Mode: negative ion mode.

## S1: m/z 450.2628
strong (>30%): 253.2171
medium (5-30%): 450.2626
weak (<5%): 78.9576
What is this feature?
Lipid: LPE 16:1 (C21H42NO7P, [M-H]-). Double-bond position and branching are not determined. CE 27.5.
Fragment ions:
- 450.2626 precursor
- 253.2171 C16H29O2-

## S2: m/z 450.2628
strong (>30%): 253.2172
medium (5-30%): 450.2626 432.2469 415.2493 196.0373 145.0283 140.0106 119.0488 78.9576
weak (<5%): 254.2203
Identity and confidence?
Fragments are those of a lysophosphatidylethanolamine. Mass fits LPE 16:1, C21H42NO7P, as [M-H]-. CE 27.5.
Fragment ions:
- 450.2626 precursor
- 415.2493 C21H38NO5P-•
- 253.2172 C16H29O2-
- 196.0373 C5H11NO5P-
- 145.0283 C2H10O5P-

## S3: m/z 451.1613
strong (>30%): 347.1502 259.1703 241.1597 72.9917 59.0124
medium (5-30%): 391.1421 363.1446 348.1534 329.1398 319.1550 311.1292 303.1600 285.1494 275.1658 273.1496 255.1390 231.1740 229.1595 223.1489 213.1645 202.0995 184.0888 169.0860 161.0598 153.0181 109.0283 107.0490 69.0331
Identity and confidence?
Composition C22H27O10-; not identified further. Confidence 0.94. CE 27.5.
Fragment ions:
- 363.1446 C19H23O7- (C3H4O3 lost)
- 347.1502 C19H23O6-
- 329.1398 C19H21O5-
- 319.1550 C18H23O5-
- 311.1292 C19H19O4-
- 303.1600 C18H23O4-
- 285.1494 C18H21O3-
- 275.1658 C17H23O3-
- 273.1496 C17H21O3-
- 259.1703 C17H23O2-
- 255.1390 C17H19O2-
- 241.1597 C17H21O-
- 229.1595 C16H21O-
- 223.1489 C17H19-
- 213.1645 C16H21-
- 184.0888 C13H12O-•

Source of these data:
Source given for the study: Ginkgo biloba
Mass spectrometer: Q Exactive
Title: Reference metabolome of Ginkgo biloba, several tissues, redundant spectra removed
